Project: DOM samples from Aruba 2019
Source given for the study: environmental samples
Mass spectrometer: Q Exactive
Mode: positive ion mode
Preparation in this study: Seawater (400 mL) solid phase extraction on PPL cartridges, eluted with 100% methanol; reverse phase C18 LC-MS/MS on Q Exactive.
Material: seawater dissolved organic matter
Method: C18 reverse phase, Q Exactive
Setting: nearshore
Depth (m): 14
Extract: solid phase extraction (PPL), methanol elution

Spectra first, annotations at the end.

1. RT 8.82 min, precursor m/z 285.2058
{"peakList": [[81.070, 56.9, "C6H9+"], [83.086, 40.1, "C6H11+"], [85.065, 24.1, "C5H9O+"], [93.070, 33.0, "C7H9+"], [95.086, 92.5, "C7H11+"], [97.065, 20.1, "C6H9O+"], [97.102, 42.1, "C7H13+"], [105.070, 19.3, "C8H9+"], [107.086, 67.8, "C8H11+"], [109.102, 100.0, "C8H13+"], [111.081, 21.0, "C7H11O+"], [119.086, 34.9, "C9H11+"], [121.101, 57.5, "C9H13+"], [123.081, 21.7, "C8H11O+"], [123.117, 84.6, "C9H15+"], [125.096, 25.7, "C8H13O+"], [127.112, 29.0, "C8H15O+"], [133.101, 31.3, "C10H13+"], [135.117, 28.9, "C10H15+"], [143.070, 19.0, "C7H11O3+"], [147.117, 31.5, "C11H15+"], [149.133, 25.1, "C11H17+"], [151.112, 19.5, "C10H15O+"], [161.132, 20.4], [163.148, 45.5, "C12H19+"], [179.180, 20.7, "C13H23+"], [197.190, 35.9, "C13H25O+ (loss of C3H4O3)"], [203.180, 66.4, "C15H23+ (loss of CH6O4)"], [207.174, 21.7, "C14H23O+ (loss of C2H6O3)"], [213.163, 16.9, "C16H21+ (loss of H8O4)"], [221.190, 21.2, "C15H25O+ (loss of CH2O2 + H2O)"], [239.201, 80.1, "C15H27O2+ (loss of CH2O2)"], [240.232, 94.7], [249.185, 76.2, "C16H25O2+ (loss of 2 H2O)"], [250.189, 30.6], [267.195, 52.5]]}
2. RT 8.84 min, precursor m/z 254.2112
{"peakList": [[81.070, 19.4, "C6H9+"], [83.086, 13.7, "C6H11+"], [93.070, 12.8, "C7H9+"], [95.049, 6.7, "C6H7O+"], [95.086, 31.9, "C7H11+"], [97.101, 9.3, "C7H13+"], [107.086, 13.0, "C8H11+"], [108.089, 5.9], [109.101, 28.7, "C8H13+"], [111.081, 6.4, "C7H11O+"], [119.085, 6.2, "C9H11+"], [121.101, 20.8, "C9H13+"], [124.112, 7.7, "C8H14N+"], [125.096, 6.0, "C8H13O+"], [135.117, 19.1, "C10H15+"], [137.096, 5.9, "C9H13O+"], [138.127, 11.0, "C9H16N+"], [149.132, 7.4, "C11H17+"], [152.143, 12.4, "C10H18N+"], [160.120, 6.8], [166.095, 8.9], [166.159, 8.3, "C11H20N+ (loss of C4H8O2)"], [176.152, 8.6], [178.131, 7.2], [190.167, 7.0], [191.179, 13.2, "C14H23+ (loss of CH5NO2)"], [194.161, 6.6], [200.151, 6.2], [208.206, 44.3, "C14H26N+ (loss of CH2O2)"], [209.190, 5.9, "C14H25O+ (loss of CH3NO)"], [218.162, 17.3], [218.191, 6.6, "C15H24N+ (loss of 2 H2O)"], [226.216, 8.6, "C14H28NO+ (loss of CO)"], [236.173, 13.4], [236.201, 11.7, "C15H26NO+ (loss of H2O)"], [254.211, 100.0, "precursor"]]}
3. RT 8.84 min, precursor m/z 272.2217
{"peakList": [[79.054, 3.1], [81.070, 8.3, "C6H9+"], [83.086, 4.6, "C6H11+"], [93.070, 4.9, "C7H9+"], [95.086, 14.1, "C7H11+"], [97.065, 2.3], [97.102, 5.2, "C7H13+"], [107.086, 4.7, "C8H11+"], [109.101, 10.3, "C8H13+"], [111.116, 2.0], [119.085, 2.1], [121.101, 9.0, "C9H13+"], [123.117, 2.6], [124.112, 3.2], [133.101, 2.3], [135.117, 7.4, "C10H15+"], [138.128, 6.2, "C9H16N+"], [149.133, 3.7], [151.111, 2.2], [152.143, 6.6, "C10H18N+"], [166.159, 4.6, "C11H20N+"], [190.167, 3.1], [191.179, 7.8, "C14H23+ (loss of CH7NO3)"], [195.137, 2.4], [200.152, 2.5], [201.164, 2.2], [208.178, 5.1], [208.206, 23.3, "C14H26N+ (loss of CH2O2 + H2O)"], [209.190, 4.0, "C14H25O+ (loss of CH5NO2)"], [213.185, 3.6], [218.190, 3.3], [226.217, 4.2, "C14H28NO+ (loss of CH2O2)"], [236.173, 6.4], [236.200, 10.0, "C15H26NO+ (loss of 2 H2O)"], [237.185, 8.6, "C15H25O2+ (loss of H2O + NH3)"], [254.211, 100.0, "C15H28NO2+ (loss of H2O)"]]}
4. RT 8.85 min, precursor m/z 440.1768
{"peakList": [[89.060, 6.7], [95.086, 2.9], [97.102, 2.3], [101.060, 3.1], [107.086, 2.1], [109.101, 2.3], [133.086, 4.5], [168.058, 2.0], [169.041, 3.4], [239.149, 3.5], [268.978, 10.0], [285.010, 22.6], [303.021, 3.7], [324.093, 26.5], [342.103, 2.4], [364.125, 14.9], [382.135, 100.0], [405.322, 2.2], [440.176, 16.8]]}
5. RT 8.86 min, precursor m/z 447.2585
{"peakList": [[83.050, 5.8, "C5H7O+"], [101.060, 18.6, "C5H9O2+"], [111.044, 33.6, "C6H7O2+"], [129.055, 30.8, "C6H9O3+"], [147.065, 19.6, "C6H11O4+"], [179.106, 3.8], [197.117, 5.1, "C11H17O3+"], [215.128, 100.0, "C11H19O4+"], [301.201, 17.7, "C16H29O5+"], [429.248, 32.2, "C22H37O8+ (loss of H2O)"]]}
6. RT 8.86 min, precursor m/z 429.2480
{"peakList": [[83.050, 11.7, "C5H7O+"], [97.065, 2.3], [101.060, 29.8, "C5H9O2+"], [109.101, 2.3], [111.044, 52.9, "C6H7O2+"], [129.055, 45.1, "C6H9O3+"], [133.102, 2.8], [135.080, 2.7], [147.065, 30.1, "C6H11O4+"], [148.112, 2.1], [151.112, 3.4], [179.107, 8.5, "C11H15O2+"], [197.117, 9.4, "C11H17O3+"], [215.128, 100.0, "C11H19O4+"], [283.190, 7.1, "C16H27O4+"], [301.200, 3.2], [429.249, 65.0, "precursor"]]}
7. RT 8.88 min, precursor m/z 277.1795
{"peakList": [[79.055, 4.1, "C6H7+"], [81.070, 15.4, "C6H9+"], [93.070, 5.1, "C7H9+"], [95.086, 5.7, "C7H11+"], [105.070, 3.2], [107.086, 6.9, "C8H11+"], [109.065, 7.4, "C7H9O+"], [109.101, 4.4, "C8H13+"], [111.044, 12.5, "C6H7O2+"], [119.086, 4.4, "C9H11+"], [121.101, 5.8, "C9H13+"], [123.081, 5.3, "C8H11O+"], [133.101, 5.8, "C10H13+"], [135.081, 3.3], [135.117, 5.4, "C10H15+"], [137.060, 100.0, "C8H9O2+"], [145.101, 3.4], [147.117, 6.6, "C11H15+"], [149.096, 3.8], [149.132, 3.0], [157.101, 3.7], [159.117, 3.3], [161.096, 7.0, "C11H13O+"], [161.132, 3.5], [163.112, 3.9], [165.091, 3.4], [171.117, 2.9], [175.112, 6.6, "C12H15O+"], [203.179, 6.7, "C15H23+ (loss of C2H2O3)"], [213.163, 3.7], [231.138, 2.8], [231.174, 9.0, "C16H23O+ (loss of CH2O2)"], [241.159, 3.2], [249.185, 4.8, "C16H25O2+ (loss of CO)"], [259.170, 4.9, "C17H23O2+ (loss of H2O)"], [277.179, 13.1, "precursor"]]}
8. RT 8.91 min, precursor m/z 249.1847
{"peakList": [[81.070, 6.4, "C6H9+"], [83.086, 3.5, "C6H11+"], [85.065, 2.5, "C5H9O+"], [93.070, 4.8, "C7H9+"], [95.086, 12.1, "C7H11+"], [105.070, 2.9, "C8H9+"], [107.086, 13.0, "C8H11+"], [109.102, 7.4, "C8H13+"], [119.086, 7.9, "C9H11+"], [121.101, 10.3, "C9H13+"], [123.081, 2.7, "C8H11O+"], [123.117, 3.9, "C9H15+"], [133.101, 19.7, "C10H13+"], [135.117, 4.9, "C10H15+"], [137.096, 2.6, "C9H13O+"], [145.101, 3.1, "C11H13+"], [147.117, 21.9, "C11H15+"], [149.132, 4.8, "C11H17+"], [151.112, 2.4, "C10H15O+ (loss of C6H10O)"], [161.132, 14.1, "C12H17+ (loss of C4H8O2)"], [163.148, 24.8, "C12H19+ (loss of C4H6O2)"], [165.127, 6.9, "C11H17O+ (loss of C5H8O)"], [173.132, 4.1, "C13H17+ (loss of C3H8O2)"], [175.058, 2.6], [177.164, 11.3, "C13H21+ (loss of C3H4O2)"], [179.143, 2.7, "C12H19O+ (loss of C4H6O)"], [189.128, 2.3, "C13H17O+ (loss of C3H8O)"], [189.164, 25.9, "C14H21+ (loss of C2H4O2)"], [191.143, 3.6, "C13H19O+ (loss of C3H6O)"], [203.179, 25.3, "C15H23+ (loss of CH2O2)"], [207.174, 7.3, "C14H23O+ (loss of C2H2O)"], [213.164, 9.9, "C16H21+ (loss of 2 H2O)"], [221.190, 17.8, "C15H25O+ (loss of CO)"], [231.139, 2.9], [231.174, 9.7, "C16H23O+ (loss of H2O)"], [249.185, 100.0, "precursor"]]}
9. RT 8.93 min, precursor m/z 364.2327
{"peakList": [[83.050, 2.5], [101.060, 10.0, "C5H9O2+"], [111.044, 13.1, "C6H7O2+"], [115.076, 100.0, "C6H11O2+"], [129.055, 15.6, "C6H9O3+"], [147.065, 10.5, "C6H11O4+"], [215.128, 31.2, "C11H19O4+"], [261.133, 10.7, "C12H21O6+"], [329.197, 23.6, "C17H29O6+ (loss of H2O + NH3)"]]}
10. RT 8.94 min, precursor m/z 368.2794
{"peakList": [[79.055, 5.5, "C6H7+"], [81.070, 3.7], [83.086, 4.1, "C6H11+"], [85.065, 4.7, "C5H9O+"], [93.070, 6.7, "C7H9+"], [95.086, 5.2, "C7H11+"], [97.065, 7.1, "C6H9O+"], [98.097, 19.3, "C6H12N+"], [99.081, 5.0, "C6H11O+"], [100.076, 5.0, "C5H10NO+"], [107.086, 4.3, "C8H11+"], [109.065, 2.3], [109.101, 2.9], [111.081, 3.2], [119.085, 2.8], [121.101, 5.1, "C9H13+"], [123.081, 2.6], [135.080, 3.0], [148.112, 2.4], [149.132, 4.6, "C11H17+"], [159.117, 3.1], [176.144, 5.3, "C12H18N+"], [177.127, 6.1, "C12H17O+"], [194.154, 14.3, "C12H20NO+"], [195.138, 6.4, "C12H19O2+"], [212.165, 100.0, "C12H22NO2+"], [230.176, 3.5], [236.201, 5.0, "C15H26NO+"], [254.212, 9.6, "C15H28NO2+"], [287.200, 3.6], [315.196, 3.0], [332.258, 3.6], [333.206, 4.9], [350.269, 15.7, "C21H36NO3+ (loss of H2O)"], [351.217, 3.0], [368.281, 32.0, "precursor"]]}
11. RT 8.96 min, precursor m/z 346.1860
{"peakList": [[95.086, 4.9, "C7H11+"], [107.086, 3.7], [109.102, 5.2, "C8H13+"], [119.086, 7.6, "C9H11+"], [133.101, 8.8, "C10H13+"], [139.039, 4.4, "C7H7O3+"], [145.065, 4.7, "C10H9O+"], [147.080, 3.8], [149.096, 5.9, "C10H13O+"], [159.080, 4.5, "C11H11O+"], [161.096, 26.8, "C11H13O+"], [163.075, 24.5, "C10H11O2+"], [167.070, 6.8, "C9H11O3+"], [177.091, 14.7, "C11H13O2+"], [179.107, 7.6, "C11H15O2+"], [181.049, 16.2, "C9H9O4+"], [187.075, 6.2, "C12H11O2+"], [191.070, 4.7], [193.123, 6.9, "C12H17O2+"], [205.086, 28.1], [209.117, 4.1, "C12H17O3+"], [219.102, 48.5, "C13H15O3+"], [221.117, 4.1, "C13H17O3+"], [223.097, 12.6], [233.080, 4.0], [237.112, 28.5, "C13H17O4+"], [241.071, 10.0], [247.097, 13.1, "C14H15O4+ (loss of C2H13NO3)"], [251.092, 5.6, "C13H15O5+ (loss of C3H13NO2)"], [265.107, 24.1, "C14H17O5+ (loss of C2H11NO2)"], [265.216, 5.8], [279.123, 25.3, "C15H19O5+ (loss of CH9NO2)"], [293.211, 6.3], [297.133, 100.0, "C15H21O6+ (loss of CH7NO)"], [311.220, 3.8], [329.159, 4.1]]}
12. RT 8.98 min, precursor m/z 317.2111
{"peakList": [[79.055, 18.5, "C6H7+"], [81.070, 38.9, "C6H9+"], [91.055, 21.7, "C7H7+"], [93.070, 35.1, "C7H9+"], [95.086, 53.3, "C7H11+"], [105.070, 34.7, "C8H9+"], [107.086, 38.3, "C8H11+"], [109.065, 16.7, "C7H9O+"], [109.102, 49.2, "C8H13+"], [119.086, 33.1, "C9H11+"], [121.101, 33.8, "C9H13+"], [123.081, 21.7, "C8H11O+"], [125.060, 70.1, "C7H9O2+"], [131.085, 26.5, "C10H11+"], [133.102, 42.3, "C10H13+"], [135.080, 25.0, "C9H11O+"], [135.117, 36.2, "C10H15+"], [145.101, 30.1, "C11H13+"], [147.117, 33.9, "C11H15+"], [149.096, 17.5, "C10H13O+"], [157.101, 28.0, "C12H13+"], [159.117, 20.0, "C12H15+"], [161.096, 17.3, "C11H13O+"], [161.133, 23.8, "C12H17+"], [169.102, 16.7, "C13H13+"], [171.117, 24.3, "C13H15+"], [173.133, 19.2, "C13H17+"], [183.117, 24.1, "C14H15+"], [197.133, 21.4, "C15H17+"], [201.128, 16.6, "C14H17O+"], [264.204, 18.9], [271.169, 17.8, "C18H23O2+ (loss of C2H6O)"], [282.215, 31.3], [299.165, 38.0], [299.201, 56.5, "C20H27O2+ (loss of H2O)"], [317.211, 100.0, "precursor"]]}
13. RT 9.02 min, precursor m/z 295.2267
{"peakList": [[79.055, 10.3, "C6H7+"], [81.070, 21.3, "C6H9+"], [91.055, 8.9, "C7H7+"], [93.070, 24.4, "C7H9+"], [95.050, 12.4, "C6H7O+"], [95.086, 21.6, "C7H11+"], [97.065, 9.5, "C6H9O+"], [99.081, 12.6, "C6H11O+"], [105.070, 9.6, "C8H9+"], [107.086, 16.1, "C8H11+"], [109.065, 7.2, "C7H9O+"], [109.102, 18.3, "C8H13+"], [119.086, 10.7, "C9H11+"], [121.101, 18.3, "C9H13+"], [123.081, 13.8, "C8H11O+"], [123.117, 8.7, "C9H15+"], [133.101, 10.4, "C10H13+"], [135.117, 11.2, "C10H15+"], [137.096, 13.8, "C9H13O+"], [145.101, 7.9, "C11H13+"], [147.117, 10.5, "C11H15+"], [149.133, 8.1, "C11H17+"], [151.112, 24.3, "C10H15O+"], [161.132, 9.1, "C12H17+"], [163.111, 6.8, "C11H15O+"], [165.127, 8.4, "C11H17O+"], [171.138, 12.6, "C10H19O2+"], [172.141, 26.7], [232.141, 11.3], [241.158, 7.4], [259.169, 7.7], [260.136, 11.2], [277.181, 8.8], [277.216, 74.2, "C18H29O2+ (loss of H2O)"], [278.147, 9.5], [295.226, 100.0, "precursor"]]}
14. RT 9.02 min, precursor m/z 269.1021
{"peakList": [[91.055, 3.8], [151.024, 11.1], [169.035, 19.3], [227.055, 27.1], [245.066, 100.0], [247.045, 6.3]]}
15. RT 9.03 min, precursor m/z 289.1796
{"peakList": [[81.071, 5.5, "C6H9+"], [90.977, 11.9], [93.070, 8.1, "C7H9+"], [95.086, 8.7, "C7H11+"], [105.070, 5.7, "C8H9+"], [107.086, 8.6, "C8H11+"], [109.065, 8.0, "C7H9O+"], [109.102, 5.9, "C8H13+"], [119.086, 6.3, "C9H11+"], [121.065, 6.6, "C8H9O+"], [121.101, 16.6, "C9H13+"], [123.081, 5.4, "C8H11O+"], [133.101, 5.8, "C10H13+"], [135.080, 5.6, "C9H11O+"], [145.101, 7.9, "C11H13+"], [147.080, 7.1, "C10H11O+"], [149.060, 79.1, "C9H9O2+"], [149.096, 14.6, "C10H13O+"], [151.075, 8.5, "C9H11O2+"], [159.117, 6.1, "C12H15+"], [161.096, 4.9, "C11H13O+"], [173.096, 7.9, "C12H13O+"], [173.132, 5.0, "C13H17+"], [177.091, 10.5, "C11H13O2+"], [187.112, 7.1, "C13H15O+"], [189.127, 10.4, "C13H17O+"], [191.107, 24.5, "C12H15O2+ (loss of C6H10O)"], [192.115, 6.6], [213.127, 5.7, "C15H17O+ (loss of C3H8O2)"], [229.159, 10.8, "C16H21O+ (loss of C2H4O2)"], [236.173, 7.7], [243.174, 5.9, "C17H23O+ (loss of CH2O2)"], [253.159, 4.8, "C18H21O+ (loss of 2 H2O)"], [271.169, 58.7, "C18H23O2+ (loss of H2O)"], [272.086, 11.9], [289.179, 100.0, "precursor"]]}
16. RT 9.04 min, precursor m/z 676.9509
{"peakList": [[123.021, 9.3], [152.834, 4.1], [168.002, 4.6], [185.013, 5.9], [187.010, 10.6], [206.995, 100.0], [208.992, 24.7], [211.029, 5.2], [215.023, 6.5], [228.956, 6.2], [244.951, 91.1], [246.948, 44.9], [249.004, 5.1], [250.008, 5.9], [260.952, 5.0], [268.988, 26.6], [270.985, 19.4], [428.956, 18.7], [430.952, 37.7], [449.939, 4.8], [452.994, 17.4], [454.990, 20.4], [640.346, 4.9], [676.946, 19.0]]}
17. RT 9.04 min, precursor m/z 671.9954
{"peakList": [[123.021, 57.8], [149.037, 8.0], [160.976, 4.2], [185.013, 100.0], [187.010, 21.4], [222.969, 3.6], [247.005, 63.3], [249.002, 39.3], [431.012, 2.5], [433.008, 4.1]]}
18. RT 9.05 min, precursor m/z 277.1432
{"peakList": [[81.070, 7.2, "C6H9+"], [93.070, 13.0, "C7H9+"], [95.086, 9.2, "C7H11+"], [107.086, 9.8, "C8H11+"], [109.102, 7.0, "C8H13+"], [119.086, 7.3, "C9H11+"], [121.101, 8.1, "C9H13+"], [131.085, 7.1, "C10H11+"], [139.075, 10.3, "C8H11O2+"], [145.101, 7.6, "C11H13+"], [151.076, 12.2, "C9H11O2+"], [157.101, 7.4, "C12H13+"], [159.117, 7.3, "C12H15+"], [161.096, 7.9, "C11H13O+"], [165.091, 25.1, "C10H13O2+"], [171.117, 8.1, "C13H15+"], [171.138, 23.0], [175.076, 6.8, "C11H11O2+"], [175.111, 6.9, "C12H15O+"], [177.091, 7.9, "C11H13O2+"], [185.132, 9.3, "C14H17+ (loss of C2H4O4)"], [189.091, 26.0, "C12H13O2+ (loss of C4H8O2)"], [189.127, 13.8, "C13H17O+ (loss of C3H4O3)"], [199.111, 7.0, "C14H15O+ (loss of C2H6O3)"], [203.107, 21.2, "C13H15O2+ (loss of C3H6O2)"], [203.142, 8.4, "C14H19O+ (loss of C2H2O3)"], [213.127, 15.7, "C15H17O+ (loss of CH2O2 + H2O)"], [215.107, 23.3, "C14H15O2+ (loss of C2H6O2)"], [217.122, 24.7, "C14H17O2+ (loss of C2H4O2)"], [226.099, 10.3, "C15H14O2+•"], [231.138, 100.0, "C15H19O2+ (loss of CH2O2)"], [235.169, 50.5], [241.122, 37.6, "C16H17O2+ (loss of 2 H2O)"], [259.133, 71.5, "C16H19O3+ (loss of H2O)"], [259.169, 6.9], [277.144, 28.6, "precursor"]]}

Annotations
1 (285.2058): The ion is C16H29O4+.
2 (254.2112): The ion is C15H28NO2+. Estimated probability 0.99.
3 (272.2217): Ion C15H30NO3+, likely [M+H]+ of C15H29NO3; structure open. Estimated probability 0.98.
Chance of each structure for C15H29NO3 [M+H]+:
  15-amino-15-oxopentadecanoic acid, NC(=O)CCCCCCCCCCCCCC(=O)O (in silico): 16%
  not listed: 84%
4 (440.1768): Unassigned.
5 (447.2585): Ion C22H39O9+, likely [M+H]+ of C22H38O9; structure open. Class: Carboxylic acids and derivatives. Estimated probability 0.96.
6 (429.2480): The ion is C22H37O8+. Estimated probability 0.99.
7 (277.1795): The ion is C17H25O3+. Estimated probability 1.00.
8 (249.1847): The ion is C16H25O2+. Estimated probability 1.00.
9 (364.2327): Ion C17H34NO7+, likely [M+NH4]+ of C17H30O7; structure open.
10 (368.2794): The ion is C21H38NO4+. Estimated probability 0.97.
11 (346.1860): Ion C16H28NO7+, likely [M+NH4]+ of C16H24O7; structure open.
12 (317.2111): Ion C20H29O3+, likely [M+H]+ of C20H28O3; structure open.
Chance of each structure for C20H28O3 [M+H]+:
  hydroxyretinoate, CC(C=CC1=C(C)C(O)CCC1(C)C)=CC=CC(C)=CC(=O)O: 39%
  12-hydroxy-kaura-9(11),16-dien-18-oic acid, C=C1CC23CCC4C(C)(C(=O)O)CCCC4(C)C2=CC(O)C1C3: 9%
  C=CC1(C)CC2CCC3C(C)(C(=O)O)CCCC3(C)C2=CC1=O: 5%
  CC(C)c1ccc2c(c1)C(O)CC1C(C)(C(=O)O)CCCC21C: 4%
  not listed: 43%
13 (295.2267): The ion is C18H31O3+. Estimated probability 1.00.
14 (269.1021): No annotation.
15 (289.1796): Ion C18H25O3+, likely [M+H]+ of C18H24O3; structure open. Estimated probability 0.88.
16 (676.9509): Unassigned.
17 (671.9954): No confident match or formula.
18 (277.1432): The ion is C16H21O4+.
